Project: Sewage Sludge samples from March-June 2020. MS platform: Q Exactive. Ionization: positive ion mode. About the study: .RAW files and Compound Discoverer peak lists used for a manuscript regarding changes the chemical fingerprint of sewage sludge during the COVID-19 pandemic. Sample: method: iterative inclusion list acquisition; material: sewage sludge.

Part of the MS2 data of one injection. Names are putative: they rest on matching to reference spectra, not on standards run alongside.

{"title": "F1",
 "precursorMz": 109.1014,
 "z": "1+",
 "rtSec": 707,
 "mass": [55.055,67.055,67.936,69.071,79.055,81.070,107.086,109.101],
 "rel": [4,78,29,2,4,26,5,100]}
Composition C8H13+; not identified further.
Peak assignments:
  55.055: C4H7+ loss of C4H6
  67.055: C5H7+ loss of C3H6
  79.055: C6H7+ loss of C2H6
  81.070: C6H9+ loss of C2H4
  109.101: C8H13+ (precursor)

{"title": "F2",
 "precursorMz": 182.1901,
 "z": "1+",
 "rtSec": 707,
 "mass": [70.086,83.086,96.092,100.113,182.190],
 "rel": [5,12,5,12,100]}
Composition C12H24N+; not identified further.
Peak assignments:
  83.086: C6H11+ loss of C6H13N
  100.113: C6H14N+ loss of C6H10
  182.190: C12H24N+ (precursor)

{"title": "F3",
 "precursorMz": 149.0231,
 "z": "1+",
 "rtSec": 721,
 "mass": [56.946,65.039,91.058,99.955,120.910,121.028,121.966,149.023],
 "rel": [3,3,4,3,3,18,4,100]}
Composition C8H5O3+; not identified further.
Peak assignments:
  65.039: C5H5+ loss of C3O3
  121.028: C7H5O2+ loss of CO
  149.023: C8H5O3+ (precursor)

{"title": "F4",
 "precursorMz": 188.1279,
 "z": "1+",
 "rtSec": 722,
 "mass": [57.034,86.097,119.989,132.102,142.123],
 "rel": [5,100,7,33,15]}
C9H18NO3+; most likely C9H17NO3 as [M+H]+. No structure assigned. Likely class: Carboxylic acids and derivatives.
Ranked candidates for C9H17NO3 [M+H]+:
  22% 4-methyl-2-(propanoylamino)pentanoic acid, CCC(=O)NC(CC(C)C)C(=O)O
  78% not listed
Peak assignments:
  57.034: C3H5O+
  86.097: C5H12N+
  132.102: C6H14NO2+ loss of C3H4O
  142.123: C8H16NO+ loss of CH2O2

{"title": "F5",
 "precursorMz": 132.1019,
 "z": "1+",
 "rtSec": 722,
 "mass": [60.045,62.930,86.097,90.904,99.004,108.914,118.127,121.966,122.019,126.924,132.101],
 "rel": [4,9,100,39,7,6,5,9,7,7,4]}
C6H14NO2+; most likely C6H13NO2 as [M+H]+. No structure assigned. Likely class: Carboxylic acids and derivatives.
Ranked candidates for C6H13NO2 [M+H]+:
  28% Leucine, CC(C)CC(N)C(=O)O
  10% Isoleucine, CCC(C)C(N)C(=O)O
  62% not listed
Peak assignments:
  86.097: C5H12N+ loss of CH2O2
  132.101: C6H14NO2+ (precursor)

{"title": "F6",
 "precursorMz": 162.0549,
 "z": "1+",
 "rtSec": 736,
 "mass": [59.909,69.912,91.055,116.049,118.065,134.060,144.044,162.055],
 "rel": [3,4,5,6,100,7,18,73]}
Indole-3-carboxylic acid, C9H7NO2, [M+H]+, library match (level 2). SMILES O=C(O)c1c[nH]c2ccccc12. (Organoheterocyclic compounds > Indoles and derivatives).
Peak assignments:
  91.055: C7H7+ loss of C2HNO2
  116.049: C8H6N+ loss of CH2O2
  118.065: C8H8N+ loss of CO2
  134.060: C8H8NO+ loss of CO
  144.044: C9H6NO+ loss of H2O
  162.055: C9H8NO2+ (precursor)

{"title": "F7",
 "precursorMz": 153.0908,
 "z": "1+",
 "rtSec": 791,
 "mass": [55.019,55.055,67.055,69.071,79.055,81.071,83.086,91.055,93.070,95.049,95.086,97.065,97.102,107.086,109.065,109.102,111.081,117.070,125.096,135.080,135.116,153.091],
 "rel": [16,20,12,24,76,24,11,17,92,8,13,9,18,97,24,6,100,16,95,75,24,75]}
Composition C9H13O2+; not identified further.
Peak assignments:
  55.019: C3H3O+ loss of C6H10O
  55.055: C4H7+ loss of C5H6O2
  67.055: C5H7+ loss of C4H6O2
  69.071: C5H9+ loss of C4H4O2
  79.055: C6H7+ loss of C3H6O2
  81.071: C6H9+ loss of C3H4O2
  83.086: C6H11+ loss of C3H2O2
  91.055: C7H7+ loss of C2H6O2
  93.070: C7H9+ loss of C2H4O2
  95.049: C6H7O+ loss of C3H6O
  95.086: C7H11+ loss of C2H2O2
  97.065: C6H9O+ loss of C3H4O
  97.102: C7H13+ loss of C2O2
  107.086: C8H11+ loss of CH2O2
  109.065: C7H9O+ loss of C2H4O
  109.102: C8H13+ loss of CO2
  111.081: C7H11O+ loss of C2H2O
  117.070: C9H9+ loss of 2 H2O
  125.096: C8H13O+ loss of CO
  135.080: C9H11O+ loss of H2O
  153.091: C9H13O2+ (precursor)

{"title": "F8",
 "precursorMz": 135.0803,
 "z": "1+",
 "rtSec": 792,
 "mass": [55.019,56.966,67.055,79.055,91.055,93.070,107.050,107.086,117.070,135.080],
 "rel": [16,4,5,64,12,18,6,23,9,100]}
Composition C9H11O+; not identified further.
Peak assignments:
  55.019: C3H3O+ loss of C6H8
  67.055: C5H7+ loss of C4H4O
  79.055: C6H7+ loss of C3H4O
  91.055: C7H7+ loss of C2H4O
  93.070: C7H9+ loss of C2H2O
  107.050: C7H7O+ loss of C2H4
  107.086: C8H11+ loss of CO
  117.070: C9H9+ loss of H2O
  135.080: C9H11O+ (precursor)

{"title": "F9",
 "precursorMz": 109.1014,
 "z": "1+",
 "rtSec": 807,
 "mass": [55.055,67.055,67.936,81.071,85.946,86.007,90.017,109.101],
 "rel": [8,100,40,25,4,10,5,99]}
Composition C8H13+; not identified further.
Peak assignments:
  55.055: C4H7+ loss of C4H6
  67.055: C5H7+ loss of C3H6
  81.071: C6H9+ loss of C2H4
  109.101: C8H13+ (precursor)

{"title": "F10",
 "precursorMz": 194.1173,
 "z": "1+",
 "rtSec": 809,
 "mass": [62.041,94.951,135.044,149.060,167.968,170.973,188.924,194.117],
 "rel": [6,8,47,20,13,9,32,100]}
Composition C11H16NO2+; not identified further.
Peak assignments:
  135.044: C8H7O2+ loss of C3H9N
  149.060: C9H9O2+ loss of C2H7N
  194.117: C11H16NO2+ (precursor)

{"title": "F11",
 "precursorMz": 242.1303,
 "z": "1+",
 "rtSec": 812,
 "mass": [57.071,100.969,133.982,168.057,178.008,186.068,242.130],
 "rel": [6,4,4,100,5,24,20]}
threo-Dihydrobupropion, CC(NC(C)(C)C)C(O)c1cccc(Cl)c1; C13H20ClNO, [M+H]+. No standard was run. Likely class: Benzene and substituted derivatives.
Ranked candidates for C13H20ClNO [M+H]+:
  97% threo-Dihydrobupropion, CC(NC(C)(C)C)C(O)c1cccc(Cl)c1
  3% not listed
Peak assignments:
  57.071: C4H9+ (*C(C)(C)C)
  168.057: C9H11ClN+ loss of C4H10O
  186.068: C9H13ClNO+ (*NC(C)C(O)c1cccc(Cl)c1)
  242.130: C13H21ClNO+ (precursor)

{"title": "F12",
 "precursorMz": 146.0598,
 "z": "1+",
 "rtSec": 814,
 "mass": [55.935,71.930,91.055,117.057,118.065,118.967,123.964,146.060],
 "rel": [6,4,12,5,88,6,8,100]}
Composition C9H8NO+; not identified further.
Peak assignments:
  91.055: C7H7+ loss of C2HNO
  118.065: C8H8N+ loss of CO
  146.060: C9H8NO+ (precursor)

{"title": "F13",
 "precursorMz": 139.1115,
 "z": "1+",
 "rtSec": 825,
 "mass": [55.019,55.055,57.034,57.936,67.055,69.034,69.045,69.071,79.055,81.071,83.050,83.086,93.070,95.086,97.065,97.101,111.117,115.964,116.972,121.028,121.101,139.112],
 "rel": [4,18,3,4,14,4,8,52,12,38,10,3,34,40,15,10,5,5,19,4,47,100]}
Composition C9H15O+; not identified further.
Peak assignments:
  55.019: C3H3O+ loss of C6H12
  55.055: C4H7+ loss of C5H8O
  57.034: C3H5O+ loss of C6H10
  67.055: C5H7+ loss of C4H8O
  69.034: C4H5O+ loss of C5H10
  69.071: C5H9+ loss of C4H6O
  79.055: C6H7+ loss of C3H8O
  81.071: C6H9+ loss of C3H6O
  83.050: C5H7O+ loss of C4H8
  83.086: C6H11+ loss of C3H4O
  93.070: C7H9+ loss of C2H6O
  95.086: C7H11+ loss of C2H4O
  97.065: C6H9O+ loss of C3H6
  97.101: C7H13+ loss of C2H2O
  111.117: C8H15+ loss of CO
  121.101: C9H13+ loss of H2O
  139.112: C9H15O+ (precursor)

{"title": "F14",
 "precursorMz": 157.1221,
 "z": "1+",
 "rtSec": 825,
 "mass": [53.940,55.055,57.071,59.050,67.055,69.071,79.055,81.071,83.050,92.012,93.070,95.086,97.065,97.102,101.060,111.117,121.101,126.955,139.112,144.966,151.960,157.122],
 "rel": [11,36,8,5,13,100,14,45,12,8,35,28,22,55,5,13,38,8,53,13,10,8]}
C9H17O2+; most likely C9H16O2 as [M+H]+. No structure assigned. Likely class: Lactones.
Ranked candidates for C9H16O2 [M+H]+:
  14% Delta-nonalactone, CCCCC1CCCC(=O)O1
  14% -Nonanolactone, CCCCCC1CCC(=O)O1
  5% 3-Methyl-4-octanolide, CCCCC1OC(=O)CC1C
  3% 4-Hydroxynonenal, CCCCCC(O)C=CC=O
  64% not listed
Peak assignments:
  55.055: C4H7+
  57.071: C4H9+
  59.050: C3H7O+ loss of C6H10O
  67.055: C5H7+ loss of C4H10O2
  69.071: C5H9+ loss of C4H8O2
  79.055: C6H7+ loss of C3H10O2
  81.071: C6H9+ loss of C3H8O2
  83.050: C5H7O+ loss of C4H10O
  93.070: C7H9+ loss of C2H8O2
  95.086: C7H11+ loss of C2H6O2
  97.065: C6H9O+ loss of C3H8O
  97.102: C7H13+ loss of C2H4O2
  101.060: C5H9O2+ loss of C4H8
  111.117: C8H15+ loss of CH2O2
  121.101: C9H13+ loss of 2 H2O
  139.112: C9H15O+ loss of H2O
  157.122: C9H17O2+ (precursor)

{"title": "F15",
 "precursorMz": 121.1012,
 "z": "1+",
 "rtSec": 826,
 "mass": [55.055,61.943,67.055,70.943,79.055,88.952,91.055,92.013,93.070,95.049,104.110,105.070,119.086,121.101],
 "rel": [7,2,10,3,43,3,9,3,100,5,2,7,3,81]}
Composition C9H13+; not identified further. May be an in-source fragment.
Peak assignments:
  55.055: C4H7+ loss of C5H6
  67.055: C5H7+ loss of C4H6
  79.055: C6H7+ loss of C3H6
  91.055: C7H7+ loss of C2H6
  93.070: C7H9+ loss of C2H4
  105.070: C8H9+ loss of CH4
  121.101: C9H13+ (precursor)

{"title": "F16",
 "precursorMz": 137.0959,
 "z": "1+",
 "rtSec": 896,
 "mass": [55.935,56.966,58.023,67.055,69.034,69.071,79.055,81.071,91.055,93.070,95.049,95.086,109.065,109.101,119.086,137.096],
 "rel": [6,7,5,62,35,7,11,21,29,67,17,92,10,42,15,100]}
Composition C9H13O+; not identified further.
Peak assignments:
  67.055: C5H7+ loss of C4H6O
  69.034: C4H5O+ loss of C5H8
  69.071: C5H9+ loss of C4H4O
  79.055: C6H7+ loss of C3H6O
  81.071: C6H9+ loss of C3H4O
  91.055: C7H7+ loss of C2H6O
  93.070: C7H9+ loss of C2H4O
  95.049: C6H7O+ loss of C3H6
  95.086: C7H11+ loss of C2H2O
  109.065: C7H9O+ loss of C2H4
  109.101: C8H13+ loss of CO
  119.086: C9H11+ loss of H2O
  137.096: C9H13O+ (precursor)

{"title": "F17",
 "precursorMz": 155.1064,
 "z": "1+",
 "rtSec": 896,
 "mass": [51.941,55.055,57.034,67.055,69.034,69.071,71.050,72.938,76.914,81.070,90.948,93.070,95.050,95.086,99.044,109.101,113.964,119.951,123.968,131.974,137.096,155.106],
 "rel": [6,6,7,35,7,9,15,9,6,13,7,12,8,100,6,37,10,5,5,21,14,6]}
Composition C9H15O2+; not identified further.
Ranked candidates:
  16% 5-pent-1-enyloxolan-2-one, CCCC=CC1CCC(=O)O1 as [M+H]+
  4% 6-[(2S)-butan-2-yl]-4-hydroxyoxan-2-one, CCC(C)C1CC(O)CC(=O)O1 as [M+H-H2O]+
  80% not listed
Peak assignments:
  55.055: C4H7+
  57.034: C3H5O+ loss of C6H10O
  67.055: C5H7+ loss of C4H8O2
  69.034: C4H5O+ loss of C5H10O
  69.071: C5H9+ loss of C4H6O2
  71.050: C4H7O+ loss of C5H8O
  81.070: C6H9+ loss of C3H6O2
  93.070: C7H9+ loss of C2H6O2
  95.050: C6H7O+ loss of C3H8O
  95.086: C7H11+ loss of C2H4O2
  99.044: C5H7O2+ loss of C4H8
  109.101: C8H13+ loss of CH2O2
  137.096: C9H13O+ loss of H2O
  155.106: C9H15O2+ (precursor)

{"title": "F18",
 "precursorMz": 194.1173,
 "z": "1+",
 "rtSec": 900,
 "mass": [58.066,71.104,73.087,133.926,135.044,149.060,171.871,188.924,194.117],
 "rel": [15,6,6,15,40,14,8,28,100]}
Composition C11H16NO2+; not identified further.
Ranked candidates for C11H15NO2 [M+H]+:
  41% 3,4-Methylenedioxy-N-methylamphetamine (MDMA), CNC(C)Cc1ccc2c(c1)OCO2
  7% 1,3-Benzodioxolylbutanamine, CCC(N)Cc1ccc2c(c1)OCO2
  6% Lobivine, CN(C)CCc1ccc2c(c1)OCO2
  4% 3,4-Methylenedioxyphentermine, CC(C)(N)Cc1ccc2c(c1)OCO2
  42% not listed
Peak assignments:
  58.066: C3H8N+
  135.044: C8H7O2+ loss of C3H9N
  149.060: C9H9O2+ loss of C2H7N
  194.117: C11H16NO2+ (precursor)

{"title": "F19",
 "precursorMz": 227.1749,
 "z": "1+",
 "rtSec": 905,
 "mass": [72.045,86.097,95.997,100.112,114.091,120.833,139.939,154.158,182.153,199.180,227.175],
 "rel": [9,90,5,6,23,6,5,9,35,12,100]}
C12H23N2O2+; most likely C12H22N2O2 as [M+H]+. No structure assigned. Likely class: Carboxylic acids and derivatives.
Ranked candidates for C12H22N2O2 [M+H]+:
  51% Cyclo(L-leucyl-leucyl), CC(C)CC1NC(=O)C(CC(C)C)NC1=O
  4% Cyclo-(Leu-Ile), CCC(C)C1N=C(O)C(CC(C)C)N=C1O
  45% not listed
Peak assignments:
  72.045: C3H6NO+
  86.097: C5H12N+
  100.112: C6H14N+
  114.091: C6H12NO+
  182.153: C11H20NO+ loss of CH3NO
  199.180: C11H23N2O+ loss of CO
  227.175: C12H23N2O2+ (precursor)

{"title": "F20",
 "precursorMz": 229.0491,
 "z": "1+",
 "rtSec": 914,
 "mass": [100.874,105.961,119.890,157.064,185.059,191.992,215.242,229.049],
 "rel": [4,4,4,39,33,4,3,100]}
C13H9O4+; most likely C13H8O4 as [M+H]+. No structure assigned.
Ranked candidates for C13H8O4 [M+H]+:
  46% Urolithin, O=c1oc2cc(O)ccc2c2ccc(O)cc12
  3% 8,9-dihydroxybenzo[c]chromen-6-one, O=c1oc2ccccc2c2cc(O)c(O)cc12
  51% not listed
Peak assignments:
  157.064: C11H9O+ loss of C2O3
  229.049: C13H9O4+ (precursor)
